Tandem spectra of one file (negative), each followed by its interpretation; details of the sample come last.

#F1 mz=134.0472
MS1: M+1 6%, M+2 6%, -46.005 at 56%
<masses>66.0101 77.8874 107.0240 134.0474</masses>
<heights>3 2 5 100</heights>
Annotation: The ion is C5H4N5-. Confidence 0.99. Retention 7.7 min. Energy setting: 10.

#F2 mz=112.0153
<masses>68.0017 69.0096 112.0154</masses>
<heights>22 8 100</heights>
<ann>"C2N2O-•" "C2HN2O- loss of HNCO" "C3H2N3O2- (precursor)"</ann>
Annotation: C3H2N3O2-; most likely C3H3N3O2 as [M-H]-. No structure assigned. Confidence 0.98. Retention 7.7 min. Energy setting: 40.

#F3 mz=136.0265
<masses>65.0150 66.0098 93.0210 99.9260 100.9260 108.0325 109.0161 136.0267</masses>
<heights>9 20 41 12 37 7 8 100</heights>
<ann>"C3HN2- loss of CHN3O" "" "" "" "" "" "" "C4H2N5O- (precursor)"</ann>
Annotation: C4H2N5O-; most likely C4H3N5O as [M-H]-. No structure assigned. Confidence 0.98. Retention 7.8 min. Energy setting: 40.

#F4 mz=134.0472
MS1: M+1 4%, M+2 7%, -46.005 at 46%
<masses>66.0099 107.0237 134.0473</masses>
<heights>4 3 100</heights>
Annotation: The ion is C5H4N5-. Confidence 1.00. Retention 7.9 min. Energy setting: 10.

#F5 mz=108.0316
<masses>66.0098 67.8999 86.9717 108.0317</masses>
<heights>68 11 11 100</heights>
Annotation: C3H2N5-; most likely C3H3N5 as [M-H]-. No structure assigned. Confidence 0.94. Retention 7.9 min. Energy setting: 40.

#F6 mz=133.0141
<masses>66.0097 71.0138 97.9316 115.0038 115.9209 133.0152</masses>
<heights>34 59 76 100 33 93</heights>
<ann>"" "C3H3O2- loss of CH2O3" "" "C4H3O4- loss of H2O" "" "C4H5O5- (precursor)"</ann>
Annotation: The ion is C4H5O5-. Confidence 1.00. Retention 8.0 min. Energy setting: 40.

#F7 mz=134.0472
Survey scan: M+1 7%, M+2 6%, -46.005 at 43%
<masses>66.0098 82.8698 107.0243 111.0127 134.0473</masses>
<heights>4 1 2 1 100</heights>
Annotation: The ion is C5H4N5-. Confidence 0.99. Retention 8.0 min. Energy setting: 10.

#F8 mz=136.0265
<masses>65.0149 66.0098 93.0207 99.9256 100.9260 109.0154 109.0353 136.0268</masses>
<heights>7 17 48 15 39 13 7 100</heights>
<ann>"C3HN2- loss of CHN3O" "" "" "" "" "" "" "C4H2N5O- (precursor)"</ann>
Annotation: C4H2N5O-; most likely C4H3N5O as [M-H]-. No structure assigned. Confidence 0.99. Retention 8.0 min. Energy setting: 40.

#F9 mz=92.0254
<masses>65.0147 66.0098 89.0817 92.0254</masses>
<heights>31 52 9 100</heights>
<ann>"C3HN2- loss of HCN" "" "" "C4H2N3- (precursor)"</ann>
Annotation: C4H2N3-; most likely C4H3N3 as [M-H]-. No structure assigned. Confidence 0.92. Retention 8.0 min. Energy setting: 40.

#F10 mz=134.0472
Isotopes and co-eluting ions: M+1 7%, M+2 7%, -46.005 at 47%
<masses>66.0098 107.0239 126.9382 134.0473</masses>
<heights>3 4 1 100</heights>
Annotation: The ion is C5H4N5-. Confidence 0.99. Retention 8.1 min. Energy setting: 10.

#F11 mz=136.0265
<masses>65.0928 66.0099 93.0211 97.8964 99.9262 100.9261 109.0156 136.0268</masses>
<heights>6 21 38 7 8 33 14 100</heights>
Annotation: C4H2N5O-; most likely C4H3N5O as [M-H]-. No structure assigned. Confidence 0.99. Retention 8.1 min. Energy setting: 40.

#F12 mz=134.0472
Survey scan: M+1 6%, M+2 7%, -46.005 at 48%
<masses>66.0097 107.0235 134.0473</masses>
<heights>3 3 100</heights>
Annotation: The ion is C5H4N5-. Confidence 1.00. Retention 8.2 min. Energy setting: 10.

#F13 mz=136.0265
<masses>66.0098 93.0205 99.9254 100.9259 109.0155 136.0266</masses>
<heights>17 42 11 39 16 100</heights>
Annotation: C4H2N5O-; most likely C4H3N5O as [M-H]-. No structure assigned. Confidence 0.99. Retention 8.2 min. Energy setting: 40.

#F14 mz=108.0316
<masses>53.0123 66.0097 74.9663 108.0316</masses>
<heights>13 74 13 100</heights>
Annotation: C3H2N5-; most likely C3H3N5 as [M-H]-. No structure assigned. Confidence 0.94. Retention 8.2 min. Energy setting: 40.

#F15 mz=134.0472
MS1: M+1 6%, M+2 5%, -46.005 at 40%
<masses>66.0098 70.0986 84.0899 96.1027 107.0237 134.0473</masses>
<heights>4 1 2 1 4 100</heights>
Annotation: The ion is C5H4N5-. Confidence 0.99. Retention 8.2 min. Energy setting: 10.

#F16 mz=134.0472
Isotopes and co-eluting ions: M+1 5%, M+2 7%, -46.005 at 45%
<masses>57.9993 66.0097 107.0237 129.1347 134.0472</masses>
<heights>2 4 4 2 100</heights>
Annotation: The ion is C5H4N5-. Confidence 0.99. Retention 8.3 min. Energy setting: 10.

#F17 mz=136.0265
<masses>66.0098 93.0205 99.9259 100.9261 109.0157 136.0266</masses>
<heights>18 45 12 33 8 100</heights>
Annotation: C4H2N5O-; most likely C4H3N5O as [M-H]-. No structure assigned. Confidence 0.99. Retention 8.4 min. Energy setting: 40.

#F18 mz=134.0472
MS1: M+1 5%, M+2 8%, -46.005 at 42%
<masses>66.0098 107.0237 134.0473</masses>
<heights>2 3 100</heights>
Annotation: The ion is C5H4N5-. Confidence 1.00. Retention 8.4 min. Energy setting: 10.

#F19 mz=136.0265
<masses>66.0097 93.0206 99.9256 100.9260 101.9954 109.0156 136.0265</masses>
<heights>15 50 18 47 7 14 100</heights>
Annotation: C4H2N5O-; most likely C4H3N5O as [M-H]-. No structure assigned. Confidence 0.99. Retention 8.5 min. Energy setting: 40.

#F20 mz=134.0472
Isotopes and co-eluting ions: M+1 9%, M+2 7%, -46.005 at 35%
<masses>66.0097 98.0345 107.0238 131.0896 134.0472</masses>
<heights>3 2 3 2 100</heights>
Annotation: The ion is C5H4N5-. Confidence 0.99. Retention 8.5 min. Energy setting: 10.

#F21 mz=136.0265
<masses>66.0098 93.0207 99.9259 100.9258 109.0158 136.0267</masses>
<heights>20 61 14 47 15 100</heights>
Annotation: C4H2N5O-; most likely C4H3N5O as [M-H]-. No structure assigned. Confidence 0.99. Retention 8.6 min. Energy setting: 40.

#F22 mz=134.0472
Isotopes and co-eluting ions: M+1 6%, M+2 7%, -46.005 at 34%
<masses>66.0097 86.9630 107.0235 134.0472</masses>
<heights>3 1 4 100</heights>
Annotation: The ion is C5H4N5-. Confidence 0.99. Retention 8.6 min. Energy setting: 10.

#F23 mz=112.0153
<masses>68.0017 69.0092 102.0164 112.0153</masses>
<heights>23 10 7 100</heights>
<ann>"C2N2O-•" "C2HN2O- loss of HNCO" "" "C3H2N3O2- (precursor)"</ann>
Annotation: C3H2N3O2-; most likely C3H3N3O2 as [M-H]-. No structure assigned. Confidence 0.94. Retention 8.7 min. Energy setting: 40.
Structure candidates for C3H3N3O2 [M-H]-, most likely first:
Nitroimidazole, O=[N+]([O-])c1ncc[nH]1 0.29
2-amino-1H-imidazole-4,5-dione, NC1=NC(=O)C(=O)N1 0.04
2H-1,2,4-triazine-3,5-dione, O=c1cn[nH]c(=O)[nH]1 0.03
other 0.64

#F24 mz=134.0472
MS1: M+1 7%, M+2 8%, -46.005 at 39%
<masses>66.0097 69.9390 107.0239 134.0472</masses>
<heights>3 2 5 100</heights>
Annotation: The ion is C5H4N5-. Confidence 0.99. Retention 8.7 min. Energy setting: 10.

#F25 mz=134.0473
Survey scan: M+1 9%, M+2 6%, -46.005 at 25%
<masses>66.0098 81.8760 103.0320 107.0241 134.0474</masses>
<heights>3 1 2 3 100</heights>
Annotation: The ion is C5H4N5-. Confidence 0.99. Retention 8.8 min. Energy setting: 10.

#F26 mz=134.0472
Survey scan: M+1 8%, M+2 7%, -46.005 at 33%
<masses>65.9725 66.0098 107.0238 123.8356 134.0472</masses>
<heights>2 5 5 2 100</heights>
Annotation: The ion is C5H4N5-. Confidence 0.99. Retention 8.9 min. Energy setting: 10.

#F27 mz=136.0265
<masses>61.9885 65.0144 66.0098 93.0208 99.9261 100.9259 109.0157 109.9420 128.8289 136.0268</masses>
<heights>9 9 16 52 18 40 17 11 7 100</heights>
<ann>"" "C3HN2- loss of CHN3O" "" "" "" "" "" "" "" "C4H2N5O- (precursor)"</ann>
Annotation: The ion is C4H2N5O-. Confidence 1.00. Retention 8.9 min. Energy setting: 40.

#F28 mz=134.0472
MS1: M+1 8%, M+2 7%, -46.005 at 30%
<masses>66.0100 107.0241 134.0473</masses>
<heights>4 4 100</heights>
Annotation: The ion is C5H4N5-. Confidence 1.00. Retention 8.9 min. Energy setting: 10.

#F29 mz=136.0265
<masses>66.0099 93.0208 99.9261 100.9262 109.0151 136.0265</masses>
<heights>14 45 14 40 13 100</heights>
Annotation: C4H2N5O-; most likely C4H3N5O as [M-H]-. No structure assigned. Confidence 0.99. Retention 9.0 min. Energy setting: 40.

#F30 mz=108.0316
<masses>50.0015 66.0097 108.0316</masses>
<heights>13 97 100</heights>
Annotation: The ion is C3H2N5-. May be an in-source fragment. Confidence 0.96. Retention 9.0 min. Energy setting: 40.

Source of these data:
Instrument: Thermo Orbitrap Exploris 120
Run details: run type: pooled QC; material: Colon; chromatography: HILIC; Atlantis Premier BEH Z-HILIC Column (2.1 × 100 mm, 1.7 μm)
Title: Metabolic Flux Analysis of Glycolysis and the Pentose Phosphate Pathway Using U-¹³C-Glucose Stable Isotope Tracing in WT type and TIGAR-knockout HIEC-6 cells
